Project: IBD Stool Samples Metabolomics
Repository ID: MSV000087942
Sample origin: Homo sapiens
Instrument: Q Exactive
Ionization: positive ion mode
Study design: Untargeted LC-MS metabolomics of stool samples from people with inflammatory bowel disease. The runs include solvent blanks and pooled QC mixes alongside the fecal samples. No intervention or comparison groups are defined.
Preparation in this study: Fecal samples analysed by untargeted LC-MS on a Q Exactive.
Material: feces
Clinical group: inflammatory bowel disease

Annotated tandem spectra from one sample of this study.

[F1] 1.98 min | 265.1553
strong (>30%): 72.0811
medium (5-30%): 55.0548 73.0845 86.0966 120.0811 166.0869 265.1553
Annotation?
Level 2: Valylphenylalanine | C14H20N2O3 | [M+H]+ | CC(C)C(N)C(O)=NC(Cc1ccccc1)C(=O)O.
Annotated peaks: 55.0548 C4H7+ | 72.0811 C4H10N+ from *C(N)C(C)C | 86.0966 C5H12N+ | 120.0811 C8H10N+ phenylalanine immonium | 166.0869 C9H12NO2+ | 265.1553 C14H21N2O3+ precursor

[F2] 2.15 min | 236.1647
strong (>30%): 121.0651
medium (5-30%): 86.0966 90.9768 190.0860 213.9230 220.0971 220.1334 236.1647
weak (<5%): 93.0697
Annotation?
Ion formula C14H22NO2+; adduct and structure open. Estimated probability 0.96.
Annotated peaks: 86.0966 C5H12N+ | 93.0697 C7H9+ | 121.0651 C8H9O+ | 220.1334 C13H18NO2+ | 236.1647 C14H22NO2+ precursor
Ranked candidates for C14H21NO2 [M+H]+: N-Bisdesmethyl Tramadol, COc1cccc(C2(O)CCCCC2CN)c1 0.10 | N-hexanoyltyramine, CCCCCC(=O)NCCc1ccc(O)cc1 0.04 | none of these 0.86

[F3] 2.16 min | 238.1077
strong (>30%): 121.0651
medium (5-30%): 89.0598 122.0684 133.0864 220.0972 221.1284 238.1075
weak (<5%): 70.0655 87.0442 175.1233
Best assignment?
Ion formula C12H16NO4+; adduct and structure open. Class: Phenols. Estimated probability 1.00.
Annotated peaks: 70.0655 C4H8N+ | 87.0442 C4H7O2+ | 89.0598 C4H9O2+ | 121.0651 C8H9O+ | 133.0864 C6H13O3+ | 220.0972 C12H14NO3+ | 238.1075 C12H16NO4+ precursor

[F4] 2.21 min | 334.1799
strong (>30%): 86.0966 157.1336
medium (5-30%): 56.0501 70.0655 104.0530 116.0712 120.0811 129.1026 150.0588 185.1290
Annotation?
Ion C14H28N3O4S+, likely [M+H]+ of C14H27N3O4S; structure open. Estimated probability 0.96.
Annotated peaks: 56.0501 C3H6N+ | 70.0655 C4H8N+ | 86.0966 C5H12N+ | 104.0530 C4H10NS+ | 116.0712 C5H10NO2+ | 120.0811 C8H10N+ | 129.1026 C6H13N2O+ | 150.0588 C5H12NO2S+ | 157.1336 C8H17N2O+ | 185.1290 C9H17N2O2+
Ranked candidates for C14H27N3O4S [M+H]+: Ala-Ile-Met, CCC(C)C(NC(=O)C(C)N)C(=O)NC(CCSC)C(=O)O 0.30 | Ala-Leu-Met, CSCCC(NC(=O)C(CC(C)C)NC(=O)C(C)N)C(=O)O 0.08 | none of these 0.62

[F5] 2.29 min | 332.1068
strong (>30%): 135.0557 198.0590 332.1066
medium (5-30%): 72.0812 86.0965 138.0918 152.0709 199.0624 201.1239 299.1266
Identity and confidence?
Ion C16H18N3O3S+, likely [M+H]+ of C16H17N3O3S; structure open. Estimated probability 0.96.
Annotated peaks: 72.0812 C4H10N+ | 86.0965 C5H12N+ | 135.0557 C7H7N2O+ | 138.0918 C8H12NO+ | 152.0709 C8H10NO2+ | 198.0590 C9H12NO2S+ | 299.1266 C16H17N3O3+• | 332.1066 C16H18N3O3S+ precursor
Ranked candidates for C16H17N3O3S [M+H]+: COc1c(CO)cnc(CSc2nc3ccc(O)cc3[nH]2)c1C (in silico) 0.15 | COc1c(C)cnc(CSc2nc3ccc(O)cc3[nH]2)c1OC 0.08 | none of these 0.77

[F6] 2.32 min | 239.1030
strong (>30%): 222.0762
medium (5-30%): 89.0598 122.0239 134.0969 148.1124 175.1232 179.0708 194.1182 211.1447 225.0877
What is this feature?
Ion formula C11H15N2O4+; adduct and structure open. Estimated probability 0.97.
Annotated peaks: 89.0598 C4H9O2+ | 122.0239 C6H4NO2+ | 134.0969 C9H12N+ | 148.1124 C10H14N+ | 179.0708 C10H11O3+ | 222.0762 C11H12NO4+ | 225.0877 C10H13N2O4+

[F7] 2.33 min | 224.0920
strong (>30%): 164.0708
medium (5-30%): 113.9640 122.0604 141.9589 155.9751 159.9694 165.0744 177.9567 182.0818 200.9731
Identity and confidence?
Ion C11H14NO4+, likely [M+H]+ of C11H13NO4; structure open. Estimated probability 0.91.
Annotated peaks: 122.0604 C7H8NO+ | 164.0708 C9H10NO2+ | 182.0818 C9H12NO3+

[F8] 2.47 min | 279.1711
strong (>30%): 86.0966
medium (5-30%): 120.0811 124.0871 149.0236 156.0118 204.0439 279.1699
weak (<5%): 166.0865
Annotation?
Ion C15H23N2O3+, likely [M+H]+ of C15H22N2O3; structure open. Estimated probability 0.96.
Annotated peaks: 86.0966 C5H12N+ | 120.0811 C8H10N+ | 149.0236 C8H5O3+ | 166.0865 C9H12NO2+ | 279.1699 C15H23N2O3+ precursor
Ranked candidates for C15H22N2O3 [M+H]+: H-Ile-Phe, CCC(C)C(N)C(=O)NC(Cc1ccccc1)C(=O)O 0.16 | H-Leu-Phe-OH, CC(C)CC(N)C(=O)NC(Cc1ccccc1)C(=O)O 0.12 | none of these 0.72

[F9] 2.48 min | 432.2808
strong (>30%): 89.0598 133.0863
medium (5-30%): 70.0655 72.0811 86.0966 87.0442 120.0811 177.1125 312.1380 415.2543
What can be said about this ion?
Ion formula C18H42NO10+; adduct and structure open. Estimated probability 1.00.
Annotated peaks: 87.0442 C4H7O2+ | 89.0598 C4H9O2+ | 133.0863 C6H13O3+ | 177.1125 C8H17O4+ | 415.2543 C18H39O10+

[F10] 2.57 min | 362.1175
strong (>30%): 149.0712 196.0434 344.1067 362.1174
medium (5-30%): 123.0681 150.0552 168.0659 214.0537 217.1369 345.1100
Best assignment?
Ion C17H20N3O4S+, likely [M+H]+ of C17H19N3O4S; structure open. Estimated probability 0.99.
Annotated peaks: 123.0681 C7H9NO+• | 149.0712 C8H9N2O+ | 150.0552 C8H8NO2+ | 168.0659 C8H10NO3+ | 196.0434 C9H10NO2S+ | 214.0537 C9H12NO3S+ | 344.1067 C17H18N3O3S+ | 362.1174 C17H20N3O4S+ precursor
Ranked candidates for C17H19N3O4S [M+H]+: 5-hydroxyomeprazole, COc1ccc2nc([S+]([O-])Cc3ncc(CO)c(OC)c3C)[nH]c2c1 0.30 | COc1ccc2nc(SCc3ncc(CO)c(OC)c3CO)[nH]c2c1 (in silico) 0.07 | none of these 0.63

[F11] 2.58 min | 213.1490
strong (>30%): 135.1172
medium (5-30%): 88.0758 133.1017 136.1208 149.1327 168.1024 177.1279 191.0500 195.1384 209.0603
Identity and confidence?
Ion C12H21O3+, likely [M+H]+ of C12H20O3; structure open. Estimated probability 0.94.
Annotated peaks: 133.1017 C10H13+ | 135.1172 C10H15+ | 149.1327 C11H17+ | 177.1279 C12H17O+ | 195.1384 C12H19O2+
Ranked candidates for C12H20O3 [M+H]+: cucurbic acid, CCC=CCC1C(O)CCC1CC(=O)O 0.39 | none of these 0.61

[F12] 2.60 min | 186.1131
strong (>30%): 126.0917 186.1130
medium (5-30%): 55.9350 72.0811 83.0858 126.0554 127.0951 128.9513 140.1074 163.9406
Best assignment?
Ion C9H16NO3+, likely [M+H]+ of C9H15NO3; structure open. Estimated probability 0.93.
Annotated peaks: 72.0811 C4H10N+ | 83.0858 C6H11+ | 126.0554 C6H8NO2+ | 126.0917 C7H12NO+ | 140.1074 C8H14NO+ | 186.1130 C9H16NO3+ precursor

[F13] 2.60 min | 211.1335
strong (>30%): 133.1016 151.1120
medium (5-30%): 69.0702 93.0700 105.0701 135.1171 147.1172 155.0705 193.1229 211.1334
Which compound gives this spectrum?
[M+H]+ of Jasmonic acid (C12H18O3); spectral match. CCC=CCC1C(=O)CCC1CC(=O)O Stereochemistry is not determined.
Annotated peaks: 69.0702 C5H9+ from *CC=CCC | 93.0700 C7H9+ | 105.0701 C8H9+ | 133.1016 C10H13+ | 147.1172 C11H15+ | 151.1120 C10H15O+ from *C1CCC(=O)C1CC=CCC | 155.0705 C8H11O3+ from *CC1C(=O)CCC1CC(=O)O | 193.1229 C12H17O2+ | 211.1334 C12H19O3+ precursor

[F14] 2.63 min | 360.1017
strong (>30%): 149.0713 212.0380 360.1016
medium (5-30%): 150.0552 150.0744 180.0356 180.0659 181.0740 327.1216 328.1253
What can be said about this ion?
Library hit: Omeprazole sulfide 5-carboxylic acid; C17H17N3O4S; [M+H]+; COc1ccc2[nH]c(SCc3ncc(C(=O)O)c(OC)c3C)nc2c1.
Annotated peaks: 149.0713 C8H9N2O+ from *c1nc2cc(OC)ccc2[nH]1 | 150.0552 C8H8NO2+ | 180.0659 C9H10NO3+ from *Cc1ncc(C(=O)O)c(OC)c1C | 212.0380 C9H10NO3S+ from *SCc1ncc(C(=O)O)c(OC)c1C | 327.1216 C17H17N3O4+• | 360.1016 C17H18N3O4S+ precursor

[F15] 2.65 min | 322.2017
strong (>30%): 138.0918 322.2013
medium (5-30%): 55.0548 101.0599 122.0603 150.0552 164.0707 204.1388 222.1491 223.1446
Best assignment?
Ion formula C18H28NO4+; adduct and structure open. Estimated probability 0.98.
Annotated peaks: 55.0548 C4H7+ | 101.0599 C5H9O2+ | 122.0603 C7H8NO+ | 138.0918 C8H12NO+ | 150.0552 C8H8NO2+ | 164.0707 C9H10NO2+ | 204.1388 C13H18NO+ | 222.1491 C13H20NO2+ | 322.2013 C18H28NO4+ precursor

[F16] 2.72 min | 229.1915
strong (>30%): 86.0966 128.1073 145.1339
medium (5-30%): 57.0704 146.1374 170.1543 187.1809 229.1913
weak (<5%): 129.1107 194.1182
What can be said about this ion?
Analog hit: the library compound | CCC(=O)NCCCCCNC(C)=O | [M+H]+ | delta +28.0313 | +C2H4. Formula C12H24N2O2, [M+H]+. The formula is firmer than the structure.
Annotated peaks: 86.0966 C5H12N+ | 128.1073 C7H14NO+ | 145.1339 C7H17N2O+ | 170.1543 C10H20NO+ | 187.1809 C10H23N2O+ | 229.1913 C12H25N2O2+ precursor

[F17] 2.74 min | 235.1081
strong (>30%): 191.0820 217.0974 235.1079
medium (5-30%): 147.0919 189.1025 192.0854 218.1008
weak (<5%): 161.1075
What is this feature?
Ion formula C12H15N2O3+; adduct and structure open. Estimated probability 1.00.
Annotated peaks: 147.0919 C9H11N2+ | 161.1075 C10H13N2+ | 189.1025 C11H13N2O+ | 191.0820 C10H11N2O2+ | 217.0974 C12H13N2O2+ | 235.1079 C12H15N2O3+ precursor

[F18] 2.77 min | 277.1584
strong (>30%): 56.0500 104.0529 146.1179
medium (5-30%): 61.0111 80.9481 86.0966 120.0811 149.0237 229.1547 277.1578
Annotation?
Ion C12H25N2O3S+, likely [M+H]+ of C12H24N2O3S; structure open. Estimated probability 0.96.
Annotated peaks: 56.0500 C3H6N+ | 61.0111 C2H5S+ | 86.0966 C5H12N+ | 104.0529 C4H10NS+ | 120.0811 C8H10N+ | 146.1179 C7H16NO2+ | 229.1547 C11H21N2O3+ | 277.1578 C12H25N2O3S+ precursor
Ranked candidates for C12H24N2O3S [M+H]+: COC(=O)C(CC(C)C)NC(=O)C(N)CCSC (in silico) 0.18 | none of these 0.82

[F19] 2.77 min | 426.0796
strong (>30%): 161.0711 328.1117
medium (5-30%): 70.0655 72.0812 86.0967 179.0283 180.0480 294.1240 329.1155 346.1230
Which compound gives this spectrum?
Ion C17H20N3O6S2+, likely [M+H]+ of C17H19N3O6S2; structure open. Estimated probability 0.92.
Annotated peaks: 70.0655 C4H8N+ | 72.0812 C4H10N+ | 86.0967 C5H12N+ | 161.0711 C9H9N2O+ | 179.0283 C8H7N2OS+ | 180.0480 C9H10NOS+ | 328.1117 C17H18N3O2S+ | 346.1230 C17H20N3O3S+

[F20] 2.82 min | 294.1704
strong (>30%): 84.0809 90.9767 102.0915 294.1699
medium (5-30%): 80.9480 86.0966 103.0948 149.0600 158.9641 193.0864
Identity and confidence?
Ion formula C16H24NO4+; adduct and structure open. Estimated probability 0.99.
Annotated peaks: 84.0809 C5H10N+ | 86.0966 C5H12N+ | 102.0915 C5H12NO+ | 149.0600 C9H9O2+ | 193.0864 C11H13O3+ | 294.1699 C16H24NO4+ precursor

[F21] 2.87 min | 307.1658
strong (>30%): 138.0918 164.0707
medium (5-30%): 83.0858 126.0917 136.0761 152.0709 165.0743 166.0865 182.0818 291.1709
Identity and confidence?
Ion formula C16H23N2O4+; adduct and structure open. Estimated probability 0.99.
Annotated peaks: 83.0858 C6H11+ | 126.0917 C7H12NO+ | 136.0761 C8H10NO+ | 138.0918 C8H12NO+ | 152.0709 C8H10NO2+ | 164.0707 C9H10NO2+ | 166.0865 C9H12NO2+ | 182.0818 C9H12NO3+

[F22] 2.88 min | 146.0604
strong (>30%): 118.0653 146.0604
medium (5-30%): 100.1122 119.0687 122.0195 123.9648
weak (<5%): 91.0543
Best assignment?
Ion formula C9H8NO+; adduct and structure open. Estimated probability 1.00.
Annotated peaks: 91.0543 C7H7+ | 118.0653 C8H8N+ | 146.0604 C9H8NO+ precursor

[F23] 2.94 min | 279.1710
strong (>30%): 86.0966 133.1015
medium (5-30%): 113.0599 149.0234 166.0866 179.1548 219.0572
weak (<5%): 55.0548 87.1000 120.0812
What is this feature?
Ion C15H23N2O3+, likely [M+H]+ of C15H22N2O3; structure open. Class: Carboxylic acids and derivatives. Estimated probability 0.96.
Annotated peaks: 55.0548 C4H7+ | 86.0966 C5H12N+ | 113.0599 C6H9O2+ | 120.0812 C8H10N+ | 133.1015 C10H13+ | 149.0234 C8H5O3+ | 166.0866 C9H12NO2+ | 179.1548 C11H19N2+
Ranked candidates for C15H22N2O3 [M+H]+: H-Leu-Phe-OH, CC(C)CC(N)C(=O)NC(Cc1ccccc1)C(=O)O 0.09 | H-Ile-Phe, CCC(C)C(N)C(=O)NC(Cc1ccccc1)C(=O)O 0.09 | none of these 0.82

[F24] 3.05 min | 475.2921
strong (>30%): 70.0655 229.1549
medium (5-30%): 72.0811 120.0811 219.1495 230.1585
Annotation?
Ion formula C25H39N4O5+; adduct and structure open. Estimated probability 1.00.
Annotated peaks: 70.0655 C4H8N+ | 72.0811 C4H10N+ | 120.0811 C8H10N+ | 219.1495 C13H19N2O+ | 229.1549 C11H21N2O3+

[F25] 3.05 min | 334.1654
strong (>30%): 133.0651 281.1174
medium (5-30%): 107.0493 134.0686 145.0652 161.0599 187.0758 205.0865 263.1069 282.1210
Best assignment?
Ion C18H24NO5+, likely [M+NH4]+ of C18H20O5; structure open. Estimated probability 0.97.
Annotated peaks: 107.0493 C7H7O+ | 133.0651 C9H9O+ | 145.0652 C10H9O+ | 161.0599 C10H9O2+ | 187.0758 C12H11O2+ | 205.0865 C12H13O3+ | 263.1069 C18H15O2+ | 281.1174 C18H17O3+

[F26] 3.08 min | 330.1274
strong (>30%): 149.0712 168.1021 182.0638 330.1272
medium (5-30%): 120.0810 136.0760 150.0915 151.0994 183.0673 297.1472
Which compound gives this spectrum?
[M+H]+, C17H19N3O2S, COc1ccc2nc(SCc3ncc(C)c(OC)c3C)[nH]c2c1, Ufiprazole [level 2] A positional isomer or stereoisomer could give the same spectrum.
Annotated peaks: 120.0810 C8H10N+ | 136.0760 C8H10NO+ from *c1ncc(C)c(OC)c1C | 149.0712 C8H9N2O+ from *c1nc2ccc(OC)cc2[nH]1 | 150.0915 C9H12NO+ from *Cc1ncc(C)c(OC)c1C | 151.0994 C9H13NO+• | 168.1021 C9H14NO2+ | 182.0638 C9H12NOS+ from *SCc1ncc(C)c(OC)c1C | 297.1472 C17H19N3O2+• | 330.1272 C17H20N3O2S+ precursor

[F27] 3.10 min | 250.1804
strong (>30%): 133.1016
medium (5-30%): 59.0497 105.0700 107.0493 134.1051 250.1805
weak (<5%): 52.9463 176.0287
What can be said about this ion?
Ion formula C15H24NO2+; adduct and structure open. Estimated probability 0.99.
Annotated peaks: 59.0497 C3H7O+ | 105.0700 C8H9+ | 107.0493 C7H7O+ | 133.1016 C10H13+ | 250.1805 C15H24NO2+ precursor

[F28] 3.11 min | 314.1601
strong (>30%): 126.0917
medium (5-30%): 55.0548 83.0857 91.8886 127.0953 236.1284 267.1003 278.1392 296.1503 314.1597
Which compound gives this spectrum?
Ion formula C15H24NO6+; adduct and structure open. Estimated probability 0.97.
Annotated peaks: 55.0548 C4H7+ | 83.0857 C6H11+ | 126.0917 C7H12NO+ | 236.1284 C13H18NO3+ | 278.1392 C15H20NO4+ | 296.1503 C15H22NO5+ | 314.1597 C15H24NO6+ precursor

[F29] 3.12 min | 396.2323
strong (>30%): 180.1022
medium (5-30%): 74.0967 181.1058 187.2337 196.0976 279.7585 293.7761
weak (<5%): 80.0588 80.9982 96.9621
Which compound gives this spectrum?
Ion C20H34N3O3S+, likely [M+H]+ of C20H33N3O3S; structure open. Estimated probability 0.96.
Annotated peaks: 74.0967 C4H12N+ | 80.9982 C4HO2+ | 180.1022 C10H14NO2+ | 196.0976 C10H14NO3+

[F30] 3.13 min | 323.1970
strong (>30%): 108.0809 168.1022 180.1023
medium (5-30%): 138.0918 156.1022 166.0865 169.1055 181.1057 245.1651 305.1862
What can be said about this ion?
Best ion formula, uncertain: C17H27N2O4+. Estimated probability 0.64.
Annotated peaks: 108.0809 C7H10N+ | 138.0918 C8H12NO+ | 156.1022 C8H14NO2+ | 166.0865 C9H12NO2+ | 168.1022 C9H14NO2+ | 180.1023 C10H14NO2+ | 245.1651 C15H21N2O+ | 305.1862 C17H25N2O3+
